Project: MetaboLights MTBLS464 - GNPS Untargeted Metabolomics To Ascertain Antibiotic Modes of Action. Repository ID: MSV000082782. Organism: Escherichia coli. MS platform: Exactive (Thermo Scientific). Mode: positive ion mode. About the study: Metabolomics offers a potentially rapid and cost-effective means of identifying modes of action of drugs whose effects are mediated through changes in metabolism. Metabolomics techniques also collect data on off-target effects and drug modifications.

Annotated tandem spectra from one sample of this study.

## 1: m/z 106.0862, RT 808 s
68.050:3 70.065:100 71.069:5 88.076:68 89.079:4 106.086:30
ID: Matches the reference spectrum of Diethanolamine. Formula C4H11NO2, ion [M+H]+, structure OCCNCCO.
Annotated peaks: m/z 106.086 C4H12NO2+ precursor | m/z 88.076 C4H10NO+ | m/z 70.065 C4H8N+

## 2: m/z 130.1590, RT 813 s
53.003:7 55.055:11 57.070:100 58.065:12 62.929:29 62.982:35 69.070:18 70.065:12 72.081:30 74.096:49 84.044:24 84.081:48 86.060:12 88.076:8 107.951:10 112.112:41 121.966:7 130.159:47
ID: The ion is C8H20N+.
Annotated peaks: m/z 130.159 C8H20N+ precursor | m/z 74.096 C4H12N+ | m/z 72.081 C4H10N+ | m/z 69.070 C5H9+ | m/z 58.065 C3H8N+ | m/z 57.070 C4H9+ | m/z 55.055 C4H7+

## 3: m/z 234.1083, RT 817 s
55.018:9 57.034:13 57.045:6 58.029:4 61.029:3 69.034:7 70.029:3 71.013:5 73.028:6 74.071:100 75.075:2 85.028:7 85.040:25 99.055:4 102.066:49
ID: C8H16N3O5+; most likely C8H15N3O5 as [M+H]+. No structure assigned. Likely class: Organooxygen compounds.
Annotated peaks: m/z 102.066 C3H8N3O+ | m/z 85.040 C3H5N2O+ | m/z 85.028 C4H5O2+ | m/z 73.028 C3H5O2+ | m/z 71.013 C3H3O2+ | m/z 69.034 C4H5O+ | m/z 57.045 C2H5N2+ | m/z 57.034 C3H5O+ | m/z 55.018 C3H3O+

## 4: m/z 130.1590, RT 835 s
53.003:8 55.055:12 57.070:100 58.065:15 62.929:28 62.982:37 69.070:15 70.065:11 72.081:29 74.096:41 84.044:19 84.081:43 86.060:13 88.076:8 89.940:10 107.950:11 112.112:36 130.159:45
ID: The ion is C8H20N+. Likely class: Organonitrogen compounds.
Annotated peaks: m/z 130.159 C8H20N+ precursor | m/z 74.096 C4H12N+ | m/z 72.081 C4H10N+ | m/z 69.070 C5H9+ | m/z 58.065 C3H8N+ | m/z 57.070 C4H9+ | m/z 55.055 C4H7+

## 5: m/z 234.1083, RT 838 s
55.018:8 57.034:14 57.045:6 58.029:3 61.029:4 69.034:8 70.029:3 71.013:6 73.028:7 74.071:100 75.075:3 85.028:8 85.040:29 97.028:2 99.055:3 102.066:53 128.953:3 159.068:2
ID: C8H16N3O5+; most likely C8H15N3O5 as [M+H]+. No structure assigned.
Annotated peaks: m/z 102.066 C3H8N3O+ | m/z 85.040 C3H5N2O+ | m/z 85.028 C4H5O2+ | m/z 73.028 C3H5O2+ | m/z 71.013 C3H3O2+ | m/z 69.034 C4H5O+ | m/z 57.045 C2H5N2+ | m/z 57.034 C3H5O+ | m/z 55.018 C3H3O+

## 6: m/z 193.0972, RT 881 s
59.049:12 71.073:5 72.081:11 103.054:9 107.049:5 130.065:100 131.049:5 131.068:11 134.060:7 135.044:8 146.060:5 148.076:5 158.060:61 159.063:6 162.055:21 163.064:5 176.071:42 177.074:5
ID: The ion is C10H13N2O2+. Likely class: Indoles and derivatives.
Annotated peaks: m/z 176.071 C10H10NO2+ | m/z 162.055 C9H8NO2+ | m/z 158.060 C10H8NO+ | m/z 148.076 C9H10NO+ | m/z 146.060 C9H8NO+ | m/z 135.044 C8H7O2+ | m/z 134.060 C8H8NO+ | m/z 131.049 C9H7O+ | m/z 130.065 C9H8N+ | m/z 107.049 C7H7O+ | m/z 103.054 C8H7+ | m/z 72.081 C4H10N+ | m/z 59.049 C3H7O+

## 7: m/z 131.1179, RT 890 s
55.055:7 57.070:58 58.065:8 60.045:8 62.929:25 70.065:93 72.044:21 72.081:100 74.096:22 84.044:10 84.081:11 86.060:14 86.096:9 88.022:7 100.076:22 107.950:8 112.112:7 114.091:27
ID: The ion is C6H15N2O+. Another ion of the same compound would help confirm this.
Annotated peaks: m/z 114.091 C6H12NO+ | m/z 100.076 C5H10NO+ | m/z 86.096 C5H12N+ | m/z 86.060 C4H8NO+ | m/z 84.081 C5H10N+ | m/z 74.096 C4H12N+ | m/z 72.081 C4H10N+ | m/z 72.044 C3H6NO+ | m/z 70.065 C4H8N+ | m/z 60.045 C2H6NO+ | m/z 58.065 C3H8N+ | m/z 57.070 C4H9+ | m/z 55.055 C4H7+

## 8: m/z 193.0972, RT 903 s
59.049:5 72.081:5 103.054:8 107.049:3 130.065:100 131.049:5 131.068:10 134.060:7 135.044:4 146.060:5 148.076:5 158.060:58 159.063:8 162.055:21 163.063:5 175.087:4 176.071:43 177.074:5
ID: The ion is C10H13N2O2+.
Annotated peaks: m/z 176.071 C10H10NO2+ | m/z 162.055 C9H8NO2+ | m/z 158.060 C10H8NO+ | m/z 148.076 C9H10NO+ | m/z 146.060 C9H8NO+ | m/z 135.044 C8H7O2+ | m/z 134.060 C8H8NO+ | m/z 131.049 C9H7O+ | m/z 130.065 C9H8N+ | m/z 103.054 C8H7+ | m/z 72.081 C4H10N+ | m/z 59.049 C3H7O+

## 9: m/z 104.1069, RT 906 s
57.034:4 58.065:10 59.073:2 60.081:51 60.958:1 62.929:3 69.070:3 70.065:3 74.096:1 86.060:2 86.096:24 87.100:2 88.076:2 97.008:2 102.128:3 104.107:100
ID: The ion is C5H14NO+.
Annotated peaks: m/z 104.107 C5H14NO+ precursor | m/z 88.076 C4H10NO+ | m/z 86.096 C5H12N+ | m/z 70.065 C4H8N+ | m/z 69.070 C5H9+ | m/z 60.081 C3H10N+ | m/z 58.065 C3H8N+ | m/z 57.034 C3H5O+

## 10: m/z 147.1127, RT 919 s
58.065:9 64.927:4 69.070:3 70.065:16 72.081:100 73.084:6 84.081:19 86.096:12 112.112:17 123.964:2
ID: The ion is C6H15N2O2+.
Annotated peaks: m/z 86.096 C5H12N+ | m/z 84.081 C5H10N+ | m/z 72.081 C4H10N+ | m/z 70.065 C4H8N+ | m/z 58.065 C3H8N+

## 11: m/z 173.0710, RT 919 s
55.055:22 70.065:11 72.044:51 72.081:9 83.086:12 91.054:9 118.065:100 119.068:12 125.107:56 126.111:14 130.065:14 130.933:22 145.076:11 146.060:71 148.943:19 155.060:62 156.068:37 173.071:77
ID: The ion is C10H9N2O+.
Annotated peaks: m/z 173.071 C10H9N2O+ precursor | m/z 156.068 C10H8N2+• | m/z 155.060 C10H7N2+ | m/z 146.060 C9H8NO+ | m/z 145.076 C9H9N2+ | m/z 130.065 C9H8N+ | m/z 118.065 C8H8N+ | m/z 91.054 C7H7+

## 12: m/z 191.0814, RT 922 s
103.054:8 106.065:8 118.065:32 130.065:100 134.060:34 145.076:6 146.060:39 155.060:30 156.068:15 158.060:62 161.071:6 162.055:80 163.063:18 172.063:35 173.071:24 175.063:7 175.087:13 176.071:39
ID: The ion is C10H11N2O2+.
Annotated peaks: m/z 173.071 C10H9N2O+ | m/z 172.063 C10H8N2O+• | m/z 163.063 C9H9NO2+• | m/z 162.055 C9H8NO2+ | m/z 161.071 C9H9N2O+ | m/z 156.068 C10H8N2+• | m/z 155.060 C10H7N2+ | m/z 146.060 C9H8NO+ | m/z 145.076 C9H9N2+ | m/z 134.060 C8H8NO+ | m/z 130.065 C9H8N+ | m/z 118.065 C8H8N+ | m/z 106.065 C7H8N+ | m/z 103.054 C8H7+

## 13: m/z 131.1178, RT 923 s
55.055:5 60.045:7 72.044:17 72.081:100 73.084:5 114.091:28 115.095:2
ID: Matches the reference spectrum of N-acetylputrescine. Formula C6H14N2O, ion [M+H]+, structure CC(=O)NCCCCN.
Annotated peaks: m/z 114.091 C6H12NO+ | m/z 72.081 C4H10N+ (*CCCCN) | m/z 72.044 C3H6NO+ | m/z 60.045 C2H6NO+ | m/z 55.055 C4H7+

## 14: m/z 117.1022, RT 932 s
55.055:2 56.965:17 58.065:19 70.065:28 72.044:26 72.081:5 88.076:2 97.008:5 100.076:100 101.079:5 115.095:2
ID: The ion is C5H13N2O+.
Ranked candidates for C5H12N2O [M+H]+: N-monoacetylalkane-alpha,omega-diamine, CC(=O)NCCCN, p=10% | something else, p=90%
Annotated peaks: m/z 100.076 C5H10NO+ | m/z 72.081 C4H10N+ | m/z 72.044 C3H6NO+ | m/z 70.065 C4H8N+ | m/z 58.065 C3H8N+

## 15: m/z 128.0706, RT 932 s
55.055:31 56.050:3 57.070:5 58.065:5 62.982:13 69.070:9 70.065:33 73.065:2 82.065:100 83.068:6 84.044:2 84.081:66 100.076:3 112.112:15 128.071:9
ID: The ion is C6H10NO2+.
Annotated peaks: m/z 128.071 C6H10NO2+ precursor | m/z 84.081 C5H10N+ | m/z 82.065 C5H8N+ | m/z 70.065 C4H8N+ | m/z 69.070 C5H9+ | m/z 58.065 C3H8N+ | m/z 57.070 C4H9+ | m/z 55.055 C4H7+

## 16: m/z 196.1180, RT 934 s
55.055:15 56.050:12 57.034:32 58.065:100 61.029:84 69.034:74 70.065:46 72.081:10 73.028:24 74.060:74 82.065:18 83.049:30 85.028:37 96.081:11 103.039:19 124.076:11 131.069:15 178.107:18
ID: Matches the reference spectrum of meglumine. Formula C7H17NO5, ion [M+H]+, structure CNCC(O)C(O)C(O)C(O)CO.
Annotated peaks: m/z 178.107 C7H16NO4+ | m/z 124.076 C7H10NO+ | m/z 103.039 C4H7O3+ | m/z 96.081 C6H10N+ | m/z 85.028 C4H5O2+ | m/z 83.049 C5H7O+ | m/z 82.065 C5H8N+ | m/z 74.060 C3H8NO+ | m/z 73.028 C3H5O2+ | m/z 70.065 C4H8N+ | m/z 69.034 C4H5O+ | m/z 61.029 C2H5O2+ | m/z 58.065 C3H8N+ | m/z 57.034 C3H5O+ | m/z 56.050 C3H6N+ | m/z 55.055 C4H7+

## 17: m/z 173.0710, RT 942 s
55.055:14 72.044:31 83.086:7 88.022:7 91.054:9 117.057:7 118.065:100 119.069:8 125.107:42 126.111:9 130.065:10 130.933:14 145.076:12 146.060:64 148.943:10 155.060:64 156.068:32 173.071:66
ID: The ion is C10H9N2O+.
Annotated peaks: m/z 173.071 C10H9N2O+ precursor | m/z 156.068 C10H8N2+• | m/z 155.060 C10H7N2+ | m/z 146.060 C9H8NO+ | m/z 145.076 C9H9N2+ | m/z 130.065 C9H8N+ | m/z 118.065 C8H8N+ | m/z 91.054 C7H7+

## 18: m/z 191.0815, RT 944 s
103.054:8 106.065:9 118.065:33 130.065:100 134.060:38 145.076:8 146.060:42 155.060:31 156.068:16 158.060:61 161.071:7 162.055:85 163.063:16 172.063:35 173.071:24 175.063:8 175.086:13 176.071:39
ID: The ion is C10H11N2O2+.
Annotated peaks: m/z 173.071 C10H9N2O+ | m/z 172.063 C10H8N2O+• | m/z 163.063 C9H9NO2+• | m/z 162.055 C9H8NO2+ | m/z 161.071 C9H9N2O+ | m/z 156.068 C10H8N2+• | m/z 155.060 C10H7N2+ | m/z 146.060 C9H8NO+ | m/z 145.076 C9H9N2+ | m/z 134.060 C8H8NO+ | m/z 130.065 C9H8N+ | m/z 118.065 C8H8N+ | m/z 106.065 C7H8N+ | m/z 103.054 C8H7+

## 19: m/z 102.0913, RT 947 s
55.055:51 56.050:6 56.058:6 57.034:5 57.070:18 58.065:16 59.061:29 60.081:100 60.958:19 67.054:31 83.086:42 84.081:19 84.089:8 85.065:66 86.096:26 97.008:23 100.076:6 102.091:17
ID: The ion is C5H12NO+.
Annotated peaks: m/z 102.091 C5H12NO+ precursor | m/z 85.065 C5H9O+ | m/z 84.081 C5H10N+ | m/z 67.054 C5H7+ | m/z 60.081 C3H10N+ | m/z 58.065 C3H8N+ | m/z 57.070 C4H9+ | m/z 57.034 C3H5O+ | m/z 56.050 C3H6N+ | m/z 55.055 C4H7+

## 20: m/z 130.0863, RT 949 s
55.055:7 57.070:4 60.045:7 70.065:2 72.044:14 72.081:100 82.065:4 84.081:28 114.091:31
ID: C6H12NO2+; most likely C6H11NO2 as [M+H]+. No structure assigned.
Ranked candidates for C6H11NO2 [M+H]+: Pipecolic acid, O=C(O)C1CCCCN1, p=16% | 2-iminohexanoic acid, CCCCC(=N)C(=O)O, p=4% | something else, p=80%
Annotated peaks: m/z 84.081 C5H10N+ | m/z 82.065 C5H8N+ | m/z 72.081 C4H10N+ | m/z 72.044 C3H6NO+ | m/z 60.045 C2H6NO+ | m/z 57.070 C4H9+ | m/z 55.055 C4H7+

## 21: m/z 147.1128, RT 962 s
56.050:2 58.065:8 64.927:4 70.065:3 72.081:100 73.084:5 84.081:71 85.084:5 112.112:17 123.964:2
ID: The ion is C6H15N2O2+.
Annotated peaks: m/z 84.081 C5H10N+ | m/z 72.081 C4H10N+ | m/z 58.065 C3H8N+

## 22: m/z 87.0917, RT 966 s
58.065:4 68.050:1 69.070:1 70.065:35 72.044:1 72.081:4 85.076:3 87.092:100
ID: C4H11N2+; most likely C4H10N2 as [M+H]+. No structure assigned.
Ranked candidates for C4H10N2 [M+H]+: Piperazine, C1CNCCN1, p=39% | pyrrolidin-3-amine, NC1CCNC1, p=4% | something else, p=57%
Annotated peaks: m/z 87.092 C4H11N2+ precursor | m/z 70.065 C4H8N+ | m/z 58.065 C3H8N+

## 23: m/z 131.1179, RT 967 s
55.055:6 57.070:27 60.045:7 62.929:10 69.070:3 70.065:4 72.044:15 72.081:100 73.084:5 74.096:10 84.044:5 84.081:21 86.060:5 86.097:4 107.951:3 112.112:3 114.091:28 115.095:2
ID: Level 3: C6H14N2O | [M+H]+ | N-acetylputrescine or isomer | CC(=O)NCCCCN.
Annotated peaks: m/z 114.091 C6H12NO+ | m/z 72.081 C4H10N+ | m/z 72.044 C3H6NO+ | m/z 60.045 C2H6NO+ | m/z 55.055 C4H7+

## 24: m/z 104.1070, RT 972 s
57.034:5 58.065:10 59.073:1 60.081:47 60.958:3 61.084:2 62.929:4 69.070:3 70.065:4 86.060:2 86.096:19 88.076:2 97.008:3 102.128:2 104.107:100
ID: The ion is C5H14NO+. Likely class: Organonitrogen compounds.
Annotated peaks: m/z 104.107 C5H14NO+ precursor | m/z 86.096 C5H12N+ | m/z 70.065 C4H8N+ | m/z 69.070 C5H9+ | m/z 60.081 C3H10N+ | m/z 58.065 C3H8N+ | m/z 57.034 C3H5O+

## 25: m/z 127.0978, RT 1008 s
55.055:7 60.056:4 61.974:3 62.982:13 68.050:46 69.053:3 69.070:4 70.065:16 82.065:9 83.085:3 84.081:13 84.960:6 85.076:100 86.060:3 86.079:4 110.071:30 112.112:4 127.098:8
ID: C5H11N4+; most likely C5H10N4 as [M+H]+. No structure assigned.
Ranked candidates for C5H10N4 [M+H]+: 2-(3-cyanopropyl)guanidine, N#CCCCN=C(N)N, p=49% | 5,6-dihydro-1H-pyridazine-2-carboximidamide, N=C(N)N1C=CCCN1, p=4% | something else, p=47%
Annotated peaks: m/z 127.098 C5H11N4+ precursor | m/z 110.071 C5H8N3+ | m/z 85.076 C4H9N2+ | m/z 70.065 C4H8N+ | m/z 68.050 C4H6N+

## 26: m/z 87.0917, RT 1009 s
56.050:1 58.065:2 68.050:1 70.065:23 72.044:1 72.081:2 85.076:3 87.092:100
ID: C4H11N2+; most likely C4H10N2 as [M+H]+. No structure assigned.
Ranked candidates for C4H10N2 [M+H]+: Piperazine, C1CNCCN1, p=39% | pyrrolidin-3-amine, NC1CCNC1, p=4% | something else, p=57%
Annotated peaks: m/z 87.092 C4H11N2+ precursor | m/z 70.065 C4H8N+ | m/z 58.065 C3H8N+

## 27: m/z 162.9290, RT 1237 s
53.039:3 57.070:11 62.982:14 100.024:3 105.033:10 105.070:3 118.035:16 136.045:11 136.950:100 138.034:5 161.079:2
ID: No annotation.

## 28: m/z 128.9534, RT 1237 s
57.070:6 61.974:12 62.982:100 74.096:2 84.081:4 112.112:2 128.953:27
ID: No annotation.

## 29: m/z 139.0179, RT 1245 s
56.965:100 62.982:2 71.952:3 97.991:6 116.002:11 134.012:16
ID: No annotation.
